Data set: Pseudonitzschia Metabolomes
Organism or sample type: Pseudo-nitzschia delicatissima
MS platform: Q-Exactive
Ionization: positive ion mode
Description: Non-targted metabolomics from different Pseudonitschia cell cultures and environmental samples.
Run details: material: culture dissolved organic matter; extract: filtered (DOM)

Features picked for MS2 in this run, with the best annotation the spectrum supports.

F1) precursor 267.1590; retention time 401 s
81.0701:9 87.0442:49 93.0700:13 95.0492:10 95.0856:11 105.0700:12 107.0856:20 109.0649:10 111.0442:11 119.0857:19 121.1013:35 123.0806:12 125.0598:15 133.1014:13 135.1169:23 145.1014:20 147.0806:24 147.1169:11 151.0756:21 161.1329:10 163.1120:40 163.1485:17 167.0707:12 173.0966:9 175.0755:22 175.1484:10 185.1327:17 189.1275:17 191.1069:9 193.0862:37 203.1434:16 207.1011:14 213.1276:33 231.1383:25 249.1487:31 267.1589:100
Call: The ion is C15H23O4+.
Peak formulas, by exact mass: 81.0701 C6H9+; 87.0442 C4H7O2+; 93.0700 C7H9+; 95.0492 C6H7O+; 95.0856 C7H11+; 105.0700 C8H9+; 107.0856 C8H11+; 109.0649 C7H9O+; 111.0442 C6H7O2+; 119.0857 C9H11+; 121.1013 C9H13+; 123.0806 C8H11O+; 125.0598 C7H9O2+; 133.1014 C10H13+; 135.1169 C10H15+; 145.1014 C11H13+; 147.0806 C10H11O+; 147.1169 C11H15+; 151.0756 C9H11O2+; 161.1329 C12H17+; 163.1120 C11H15O+; 163.1485 C12H19+; 167.0707 C9H11O3+; 173.0966 C12H13O+ (loss of C3H10O3); 175.1484 C13H19+ (loss of C2H4O4); 185.1327 C14H17+ (loss of CH6O4); 189.1275 C13H17O+ (loss of C2H6O3); 191.1069 C12H15O2+ (loss of C3H8O2); 193.0862 C11H13O3+ (loss of C4H10O); 203.1434 C14H19O+ (loss of CH2O2 + H2O); 207.1011 C12H15O3+ (loss of C3H8O); 213.1276 C15H17O+ (loss of 3 H2O); 231.1383 C15H19O2+ (loss of 2 H2O); 249.1487 C15H21O3+ (loss of H2O); 267.1589 C15H23O4+ (precursor)

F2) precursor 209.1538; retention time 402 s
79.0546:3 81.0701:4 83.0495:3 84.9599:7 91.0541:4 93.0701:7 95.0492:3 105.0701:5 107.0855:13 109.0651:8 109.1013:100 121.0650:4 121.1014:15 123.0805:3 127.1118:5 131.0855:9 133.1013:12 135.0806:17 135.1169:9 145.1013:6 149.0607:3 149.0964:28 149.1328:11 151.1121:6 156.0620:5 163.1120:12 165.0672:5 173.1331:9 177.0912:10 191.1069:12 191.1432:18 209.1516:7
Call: The ion is C13H21O2+.
Peak formulas, by exact mass: 91.0541 C7H7+; 93.0701 C7H9+; 105.0701 C8H9+; 107.0855 C8H11+; 109.0651 C7H9O+; 109.1013 C8H13+; 121.1014 C9H13+ (loss of C4H8O2); 127.1118 C8H15O+ (loss of C5H6O); 131.0855 C10H11+ (loss of C3H10O2); 133.1013 C10H13+ (loss of C3H8O2); 135.0806 C9H11O+ (loss of C4H10O); 135.1169 C10H15+ (loss of C3H6O2); 145.1013 C11H13+ (loss of C2H8O2); 149.0964 C10H13O+ (loss of C3H8O); 149.1328 C11H17+ (loss of C2H4O2); 151.1121 C10H15O+ (loss of C3H6O); 163.1120 C11H15O+ (loss of C2H6O); 173.1331 C13H17+ (loss of 2 H2O); 191.1432 C13H19O+ (loss of H2O); 209.1516 C13H21O2+ (precursor)

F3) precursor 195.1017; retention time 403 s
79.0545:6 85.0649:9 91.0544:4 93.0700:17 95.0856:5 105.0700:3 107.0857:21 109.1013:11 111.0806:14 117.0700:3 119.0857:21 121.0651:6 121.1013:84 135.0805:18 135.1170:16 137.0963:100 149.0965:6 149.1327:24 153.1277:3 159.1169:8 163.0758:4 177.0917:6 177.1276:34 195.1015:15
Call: C11H15O3+; most likely C11H14O3 as [M+H]+. No structure assigned.
Peak formulas, by exact mass: 79.0545 C6H7+; 85.0649 C5H9O+; 91.0544 C7H7+; 93.0700 C7H9+; 95.0856 C7H11+; 107.0857 C8H11+ (loss of C3H4O3); 109.1013 C8H13+ (loss of C3H2O3); 111.0806 C7H11O+ (loss of C4H4O2); 119.0857 C9H11+ (loss of C2H4O3); 121.0651 C8H9O+ (loss of C3H6O2); 121.1013 C9H13+ (loss of C2H2O3); 135.0805 C9H11O+ (loss of C2H4O2); 137.0963 C9H13O+ (loss of C2H2O2); 149.0965 C10H13O+ (loss of CH2O2); 163.0758 C10H11O2+ (loss of CH4O); 177.0917 C11H13O2+ (loss of H2O); 195.1015 C11H15O3+ (precursor)

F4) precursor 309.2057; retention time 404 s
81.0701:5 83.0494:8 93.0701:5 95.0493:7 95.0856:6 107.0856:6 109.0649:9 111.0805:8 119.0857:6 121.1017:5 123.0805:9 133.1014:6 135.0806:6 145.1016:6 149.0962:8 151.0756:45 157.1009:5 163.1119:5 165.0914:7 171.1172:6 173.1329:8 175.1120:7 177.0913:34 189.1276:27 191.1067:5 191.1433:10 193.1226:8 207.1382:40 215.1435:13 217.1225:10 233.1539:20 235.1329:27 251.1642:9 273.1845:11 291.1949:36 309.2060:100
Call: Ion formula probably C18H29O4+. Another ion of the same compound would help confirm this.
Peak formulas, by exact mass: 81.0701 C6H9+; 83.0494 C5H7O+; 93.0701 C7H9+; 95.0493 C6H7O+; 95.0856 C7H11+; 107.0856 C8H11+; 109.0649 C7H9O+; 111.0805 C7H11O+; 119.0857 C9H11+; 121.1017 C9H13+; 123.0805 C8H11O+; 133.1014 C10H13+; 135.0806 C9H11O+; 145.1016 C11H13+; 149.0962 C10H13O+; 151.0756 C9H11O2+; 157.1009 C12H13+; 163.1119 C11H15O+; 165.0914 C10H13O2+; 173.1329 C13H17+; 175.1120 C12H15O+; 177.0913 C11H13O2+; 189.1276 C13H17O+; 191.1067 C12H15O2+; 191.1433 C13H19O+; 193.1226 C12H17O2+; 207.1382 C13H19O2+; 215.1435 C15H19O+ (loss of C3H10O3); 233.1539 C15H21O2+ (loss of C3H8O2); 235.1329 C14H19O3+ (loss of C4H10O); 251.1642 C15H23O3+ (loss of C3H6O); 273.1845 C18H25O2+ (loss of 2 H2O); 291.1949 C18H27O3+ (loss of H2O); 309.2060 C18H29O4+ (precursor)

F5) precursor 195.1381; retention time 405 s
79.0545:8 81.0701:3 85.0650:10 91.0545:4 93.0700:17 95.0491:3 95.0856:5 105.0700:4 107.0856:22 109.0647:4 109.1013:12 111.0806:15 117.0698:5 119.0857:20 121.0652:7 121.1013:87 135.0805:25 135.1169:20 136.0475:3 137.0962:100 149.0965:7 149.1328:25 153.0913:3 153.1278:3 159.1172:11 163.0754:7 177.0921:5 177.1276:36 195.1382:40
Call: The ion is C12H19O2+.
Peak formulas, by exact mass: 79.0545 C6H7+; 85.0650 C5H9O+; 91.0545 C7H7+; 93.0700 C7H9+; 95.0856 C7H11+; 105.0700 C8H9+ (loss of C4H10O2); 107.0856 C8H11+ (loss of C4H8O2); 109.1013 C8H13+ (loss of C4H6O2); 111.0806 C7H11O+ (loss of C5H8O); 117.0698 C9H9+ (loss of C3H10O2); 119.0857 C9H11+ (loss of C3H8O2); 121.0652 C8H9O+ (loss of C4H10O); 121.1013 C9H13+ (loss of C3H6O2); 135.0805 C9H11O+ (loss of C3H8O); 135.1169 C10H15+ (loss of C2H4O2); 137.0962 C9H13O+ (loss of C3H6O); 149.0965 C10H13O+ (loss of C2H6O); 149.1328 C11H17+ (loss of CH2O2); 159.1172 C12H15+ (loss of 2 H2O); 177.1276 C12H17O+ (loss of H2O); 195.1382 C12H19O2+ (precursor)

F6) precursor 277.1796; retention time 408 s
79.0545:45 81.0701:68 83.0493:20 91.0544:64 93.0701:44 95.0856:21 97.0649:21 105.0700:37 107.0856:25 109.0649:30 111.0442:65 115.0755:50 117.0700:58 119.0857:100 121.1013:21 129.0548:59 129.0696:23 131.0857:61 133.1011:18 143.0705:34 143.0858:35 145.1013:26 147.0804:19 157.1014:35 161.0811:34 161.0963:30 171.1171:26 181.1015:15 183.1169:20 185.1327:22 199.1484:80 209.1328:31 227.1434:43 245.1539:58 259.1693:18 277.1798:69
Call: The ion is C17H25O3+.
Peak formulas, by exact mass: 79.0545 C6H7+; 81.0701 C6H9+; 83.0493 C5H7O+; 91.0544 C7H7+; 93.0701 C7H9+; 95.0856 C7H11+; 97.0649 C6H9O+; 105.0700 C8H9+; 107.0856 C8H11+; 109.0649 C7H9O+; 111.0442 C6H7O2+; 115.0755 C6H11O2+; 117.0700 C9H9+; 119.0857 C9H11+; 121.1013 C9H13+; 129.0548 C6H9O3+; 129.0696 C10H9+; 131.0857 C10H11+; 133.1011 C10H13+; 143.0705 C7H11O3+; 143.0858 C11H11+; 145.1013 C11H13+; 147.0804 C10H11O+; 157.1014 C12H13+; 161.0963 C11H13O+; 171.1171 C13H15+; 181.1015 C14H13+ (loss of C3H12O3); 183.1169 C14H15+ (loss of C3H10O3); 185.1327 C14H17+ (loss of C3H8O3); 199.1484 C15H19+ (loss of C2H6O3); 209.1328 C16H17+ (loss of CH8O3); 227.1434 C16H19O+ (loss of CH6O2); 245.1539 C16H21O2+ (loss of CH4O); 259.1693 C17H23O2+ (loss of H2O); 277.1798 C17H25O3+ (precursor)

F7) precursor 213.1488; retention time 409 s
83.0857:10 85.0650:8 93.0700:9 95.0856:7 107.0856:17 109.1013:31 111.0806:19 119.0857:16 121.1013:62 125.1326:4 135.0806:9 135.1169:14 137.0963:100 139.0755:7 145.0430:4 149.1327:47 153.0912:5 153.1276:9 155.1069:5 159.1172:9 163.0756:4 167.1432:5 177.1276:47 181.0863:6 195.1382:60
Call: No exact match. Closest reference: Loliolide, CC1(C)CC(O)CC2(C)OC(=O)C=C12 ([M+H]+ 197.1172), shifted by +16.0313 (+CH4). Ion C12H21O3+, neutral C12H20O3. The scaffold is a hypothesis.
Peak formulas, by exact mass: 93.0700 C7H9+; 95.0856 C7H11+; 107.0856 C8H11+; 109.1013 C8H13+; 111.0806 C7H11O+; 119.0857 C9H11+ (loss of C3H10O3); 121.1013 C9H13+ (loss of C3H8O3); 125.1326 C9H17+ (loss of C3H4O3); 135.0806 C9H11O+ (loss of C3H10O2); 135.1169 C10H15+ (loss of C2H6O3); 137.0963 C9H13O+ (loss of C3H8O2); 139.0755 C8H11O2+ (loss of C4H10O); 149.1327 C11H17+ (loss of CH2O2 + H2O); 153.0912 C9H13O2+ (loss of C3H8O); 153.1276 C10H17O+ (loss of C2H4O2); 159.1172 C12H15+ (loss of 3 H2O); 167.1432 C11H19O+ (loss of CH2O2); 177.1276 C12H17O+ (loss of 2 H2O); 195.1382 C12H19O2+ (loss of H2O)

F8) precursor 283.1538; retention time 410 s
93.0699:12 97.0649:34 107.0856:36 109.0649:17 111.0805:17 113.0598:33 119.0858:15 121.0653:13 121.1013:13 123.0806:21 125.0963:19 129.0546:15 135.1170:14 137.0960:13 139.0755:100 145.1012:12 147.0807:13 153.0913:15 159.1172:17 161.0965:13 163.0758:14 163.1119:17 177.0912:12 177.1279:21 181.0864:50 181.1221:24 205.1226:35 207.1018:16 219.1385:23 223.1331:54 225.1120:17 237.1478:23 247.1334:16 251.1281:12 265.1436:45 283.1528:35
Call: The ion is C15H23O5+.
Peak formulas, by exact mass: 93.0699 C7H9+; 97.0649 C6H9O+; 107.0856 C8H11+; 109.0649 C7H9O+; 111.0805 C7H11O+; 113.0598 C6H9O2+; 119.0858 C9H11+; 121.0653 C8H9O+; 121.1013 C9H13+; 123.0806 C8H11O+; 125.0963 C8H13O+; 129.0546 C6H9O3+; 135.1170 C10H15+; 137.0960 C9H13O+; 139.0755 C8H11O2+; 145.1012 C11H13+; 147.0807 C10H11O+; 153.0913 C9H13O2+; 159.1172 C12H15+; 161.0965 C11H13O+; 163.0758 C10H11O2+; 163.1119 C11H15O+; 177.0912 C11H13O2+; 177.1279 C12H17O+; 181.0864 C10H13O3+; 181.1221 C11H17O2+; 205.1226 C13H17O2+ (loss of C2H6O3); 207.1018 C12H15O3+ (loss of C3H8O2); 219.1385 C14H19O2+ (loss of CH2O2 + H2O); 223.1331 C13H19O3+ (loss of C2H4O2); 225.1120 C12H17O4+ (loss of C3H6O); 237.1478 C14H21O3+ (loss of CH2O2); 247.1334 C15H19O3+ (loss of 2 H2O); 251.1281 C14H19O4+ (loss of CH4O); 265.1436 C15H21O4+ (loss of H2O); 283.1528 C15H23O5+ (precursor)

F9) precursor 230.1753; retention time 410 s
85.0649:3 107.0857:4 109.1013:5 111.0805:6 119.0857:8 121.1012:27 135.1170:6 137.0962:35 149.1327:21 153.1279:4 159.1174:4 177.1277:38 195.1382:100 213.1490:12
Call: C12H24NO3+; most likely C12H20O3 as [M+NH4]+. No structure assigned. Class: Lactones.
Peak formulas, by exact mass: 107.0857 C8H11+; 109.1013 C8H13+; 111.0805 C7H11O+; 119.0857 C9H11+; 121.1012 C9H13+; 135.1170 C10H15+ (loss of C2H9NO3); 137.0962 C9H13O+ (loss of C3H11NO2); 149.1327 C11H17+ (loss of CH7NO3); 153.1279 C10H17O+ (loss of C2H7NO2); 159.1174 C12H15+ (loss of H9NO3); 177.1277 C12H17O+ (loss of 2 H2O + NH3); 195.1382 C12H19O2+ (loss of H2O + NH3); 213.1490 C12H21O3+ (loss of NH3)

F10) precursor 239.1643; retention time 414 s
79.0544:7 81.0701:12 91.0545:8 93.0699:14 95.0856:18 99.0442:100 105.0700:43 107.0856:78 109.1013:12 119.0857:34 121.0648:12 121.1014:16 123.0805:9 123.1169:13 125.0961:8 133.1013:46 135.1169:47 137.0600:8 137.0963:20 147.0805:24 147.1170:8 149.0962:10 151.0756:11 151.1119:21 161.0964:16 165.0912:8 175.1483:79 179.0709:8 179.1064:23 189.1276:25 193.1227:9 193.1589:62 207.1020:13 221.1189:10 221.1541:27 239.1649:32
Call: C14H23O3+; most likely C14H22O3 as [M+H]+. No structure assigned.
Peak formulas, by exact mass: 79.0544 C6H7+; 81.0701 C6H9+; 91.0545 C7H7+; 93.0699 C7H9+; 95.0856 C7H11+; 99.0442 C5H7O2+; 105.0700 C8H9+; 107.0856 C8H11+; 109.1013 C8H13+; 119.0857 C9H11+; 121.0648 C8H9O+; 121.1014 C9H13+; 123.0805 C8H11O+; 123.1169 C9H15+; 125.0961 C8H13O+; 133.1013 C10H13+; 135.1169 C10H15+; 137.0600 C8H9O2+; 137.0963 C9H13O+; 147.1170 C11H15+ (loss of C3H8O3); 149.0962 C10H13O+ (loss of C4H10O2); 151.0756 C9H11O2+ (loss of C5H12O); 151.1119 C10H15O+ (loss of C4H8O2); 161.0964 C11H13O+ (loss of C3H10O2); 165.0912 C10H13O2+ (loss of C4H10O); 175.1483 C13H19+ (loss of CH2O2 + H2O); 179.1064 C11H15O2+ (loss of C3H8O); 189.1276 C13H17O+ (loss of CH6O2); 193.1227 C12H17O2+ (loss of C2H6O); 193.1589 C13H21O+ (loss of CH2O2); 221.1541 C14H21O2+ (loss of H2O); 239.1649 C14H23O3+ (precursor)

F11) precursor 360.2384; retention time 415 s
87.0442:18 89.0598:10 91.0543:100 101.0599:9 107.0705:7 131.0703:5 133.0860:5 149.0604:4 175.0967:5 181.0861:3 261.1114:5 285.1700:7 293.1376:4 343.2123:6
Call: The ion is C18H34NO6+. Class: Benzene and substituted derivatives.
Peak formulas, by exact mass: 87.0442 C4H7O2+; 89.0598 C4H9O2+; 91.0543 C7H7+; 101.0599 C5H9O2+; 107.0705 C4H11O3+; 131.0703 C6H11O3+; 133.0860 C6H13O3+; 149.0604 C9H9O2+; 175.0967 C8H15O4+; 285.1700 C15H25O5+ (loss of C3H9NO); 343.2123 C18H31O6+ (loss of NH3)

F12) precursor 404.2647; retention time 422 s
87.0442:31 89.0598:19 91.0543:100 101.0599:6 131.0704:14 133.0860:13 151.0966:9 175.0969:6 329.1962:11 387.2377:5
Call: C20H38NO7+; most likely C20H34O7 as [M+NH4]+. No structure assigned. Class: Benzene and substituted derivatives.
Peak formulas, by exact mass: 87.0442 C4H7O2+; 89.0598 C4H9O2+; 91.0543 C7H7+; 101.0599 C5H9O2+; 131.0704 C6H11O3+; 133.0860 C6H13O3+; 151.0966 C6H15O4+; 175.0969 C8H15O4+; 329.1962 C17H29O6+ (loss of C3H9NO); 387.2377 C20H35O7+ (loss of NH3)

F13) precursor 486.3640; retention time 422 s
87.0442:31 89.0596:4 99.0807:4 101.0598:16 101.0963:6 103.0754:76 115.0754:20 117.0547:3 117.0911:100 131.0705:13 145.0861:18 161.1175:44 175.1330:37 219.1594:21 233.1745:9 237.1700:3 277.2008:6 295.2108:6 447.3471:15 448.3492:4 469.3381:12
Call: C23H52NO9+; most likely C23H48O9 as [M+NH4]+. No structure assigned.
Peak formulas, by exact mass: 87.0442 C4H7O2+; 99.0807 C6H11O+; 101.0598 C5H9O2+; 101.0963 C6H13O+; 103.0754 C5H11O2+; 115.0754 C6H11O2+; 117.0911 C6H13O2+; 131.0705 C6H11O3+; 145.0861 C7H13O3+; 161.1175 C8H17O3+; 175.1330 C9H19O3+; 219.1594 C11H23O4+; 233.1745 C12H25O4+; 295.2108 C14H31O6+; 469.3381 C23H49O9+ (loss of NH3)

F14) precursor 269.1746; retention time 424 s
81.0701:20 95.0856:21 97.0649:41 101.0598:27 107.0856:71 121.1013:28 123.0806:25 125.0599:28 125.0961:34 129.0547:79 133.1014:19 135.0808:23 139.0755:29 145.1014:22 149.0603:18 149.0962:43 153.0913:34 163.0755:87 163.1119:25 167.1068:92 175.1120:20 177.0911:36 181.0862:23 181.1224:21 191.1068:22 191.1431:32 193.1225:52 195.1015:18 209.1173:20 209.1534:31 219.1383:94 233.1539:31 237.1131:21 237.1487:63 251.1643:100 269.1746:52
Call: The ion is C15H25O4+.
Peak formulas, by exact mass: 81.0701 C6H9+; 95.0856 C7H11+; 97.0649 C6H9O+; 101.0598 C5H9O2+; 107.0856 C8H11+; 121.1013 C9H13+; 123.0806 C8H11O+; 125.0599 C7H9O2+; 125.0961 C8H13O+; 129.0547 C6H9O3+; 133.1014 C10H13+; 135.0808 C9H11O+; 139.0755 C8H11O2+; 145.1014 C11H13+; 149.0962 C10H13O+; 153.0913 C9H13O2+; 163.1119 C11H15O+; 167.1068 C10H15O2+; 175.1120 C12H15O+ (loss of C3H10O3); 181.0862 C10H13O3+ (loss of C5H12O); 181.1224 C11H17O2+ (loss of C4H8O2); 191.1068 C12H15O2+ (loss of C3H10O2); 191.1431 C13H19O+ (loss of C2H6O3); 193.1225 C12H17O2+ (loss of C3H8O2); 195.1015 C11H15O3+ (loss of C4H10O); 209.1173 C12H17O3+ (loss of C3H8O); 209.1534 C13H21O2+ (loss of C2H4O2); 219.1383 C14H19O2+ (loss of CH6O2); 233.1539 C15H21O2+ (loss of 2 H2O); 237.1487 C14H21O3+ (loss of CH4O); 251.1643 C15H23O3+ (loss of H2O); 269.1746 C15H25O4+ (precursor)

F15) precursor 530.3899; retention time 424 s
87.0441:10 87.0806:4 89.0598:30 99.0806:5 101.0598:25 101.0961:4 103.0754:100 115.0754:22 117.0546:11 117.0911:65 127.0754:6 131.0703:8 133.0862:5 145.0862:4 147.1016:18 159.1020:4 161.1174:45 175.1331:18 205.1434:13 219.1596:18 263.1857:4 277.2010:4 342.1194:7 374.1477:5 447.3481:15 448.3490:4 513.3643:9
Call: C25H56NO10+; most likely C25H52O10 as [M+NH4]+. No structure assigned. Class: Organooxygen compounds.
Peak formulas, by exact mass: 87.0441 C4H7O2+; 87.0806 C5H11O+; 89.0598 C4H9O2+; 99.0806 C6H11O+; 101.0598 C5H9O2+; 101.0961 C6H13O+; 103.0754 C5H11O2+; 115.0754 C6H11O2+; 117.0546 C5H9O3+; 117.0911 C6H13O2+; 127.0754 C7H11O2+; 131.0703 C6H11O3+; 133.0862 C6H13O3+; 145.0862 C7H13O3+; 147.1016 C7H15O3+; 159.1020 C8H15O3+; 161.1174 C8H17O3+; 175.1331 C9H19O3+; 205.1434 C10H21O4+; 219.1596 C11H23O4+; 263.1857 C13H27O5+; 277.2010 C14H29O5+; 513.3643 C25H53O10+ (loss of NH3)

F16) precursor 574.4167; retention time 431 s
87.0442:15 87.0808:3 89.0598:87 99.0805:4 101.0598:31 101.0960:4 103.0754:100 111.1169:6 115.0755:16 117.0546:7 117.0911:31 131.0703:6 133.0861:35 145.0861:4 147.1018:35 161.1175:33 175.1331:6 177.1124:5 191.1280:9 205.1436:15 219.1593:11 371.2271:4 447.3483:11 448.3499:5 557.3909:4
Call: C27H60NO11+; most likely C27H56O11 as [M+NH4]+. No structure assigned. Class: Organooxygen compounds.
Peak formulas, by exact mass: 87.0442 C4H7O2+; 89.0598 C4H9O2+; 99.0805 C6H11O+; 101.0598 C5H9O2+; 103.0754 C5H11O2+; 111.1169 C8H15+; 115.0755 C6H11O2+; 117.0546 C5H9O3+; 117.0911 C6H13O2+; 131.0703 C6H11O3+; 133.0861 C6H13O3+; 145.0861 C7H13O3+; 147.1018 C7H15O3+; 161.1175 C8H17O3+; 175.1331 C9H19O3+; 177.1124 C8H17O4+; 191.1280 C9H19O4+; 205.1436 C10H21O4+; 219.1593 C11H23O4+; 371.2271 C16H35O9+

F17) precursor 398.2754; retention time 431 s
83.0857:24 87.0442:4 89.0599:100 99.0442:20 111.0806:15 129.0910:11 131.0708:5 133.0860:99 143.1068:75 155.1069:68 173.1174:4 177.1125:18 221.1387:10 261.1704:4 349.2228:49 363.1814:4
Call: C18H40NO8+; most likely C18H36O8 as [M+NH4]+. No structure assigned.
Peak formulas, by exact mass: 83.0857 C6H11+; 89.0599 C4H9O2+; 99.0442 C5H7O2+; 111.0806 C7H11O+; 129.0910 C7H13O2+; 131.0708 C6H11O3+; 133.0860 C6H13O3+; 143.1068 C8H15O2+; 155.1069 C9H15O2+; 177.1125 C8H17O4+; 221.1387 C10H21O5+; 349.2228 C17H33O7+ (loss of CH7NO)

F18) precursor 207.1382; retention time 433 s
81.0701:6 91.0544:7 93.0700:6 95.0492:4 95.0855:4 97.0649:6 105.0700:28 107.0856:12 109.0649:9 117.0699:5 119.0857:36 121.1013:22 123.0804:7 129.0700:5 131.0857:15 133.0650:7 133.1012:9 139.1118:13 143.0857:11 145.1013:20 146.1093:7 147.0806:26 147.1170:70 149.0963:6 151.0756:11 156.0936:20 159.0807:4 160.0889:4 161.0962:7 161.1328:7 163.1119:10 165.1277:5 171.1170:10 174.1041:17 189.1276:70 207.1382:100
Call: The ion is C13H19O2+.
Peak formulas, by exact mass: 81.0701 C6H9+; 91.0544 C7H7+; 93.0700 C7H9+; 95.0492 C6H7O+; 95.0855 C7H11+; 97.0649 C6H9O+; 105.0700 C8H9+; 107.0856 C8H11+; 109.0649 C7H9O+ (loss of C6H10O); 117.0699 C9H9+ (loss of C4H10O2); 119.0857 C9H11+ (loss of C4H8O2); 121.1013 C9H13+ (loss of C4H6O2); 123.0804 C8H11O+ (loss of C5H8O); 129.0700 C10H9+ (loss of C3H10O2); 131.0857 C10H11+ (loss of C3H8O2); 133.0650 C9H9O+ (loss of C4H10O); 133.1012 C10H13+ (loss of C3H6O2); 139.1118 C9H15O+ (loss of C4H4O); 143.0857 C11H11+ (loss of C2H8O2); 145.1013 C11H13+ (loss of C2H6O2); 147.0806 C10H11O+ (loss of C3H8O); 147.1170 C11H15+ (loss of C2H4O2); 149.0963 C10H13O+ (loss of C3H6O); 151.0756 C9H11O2+ (loss of C4H8); 156.0936 C12H12+•; 159.0807 C11H11O+ (loss of C2H8O); 161.0962 C11H13O+ (loss of C2H6O); 161.1328 C12H17+ (loss of CH2O2); 163.1119 C11H15O+ (loss of C2H4O); 165.1277 C11H17O+ (loss of C2H2O); 171.1170 C13H15+ (loss of 2 H2O); 174.1041 C12H14O+•; 189.1276 C13H17O+ (loss of H2O); 207.1382 C13H19O2+ (precursor)
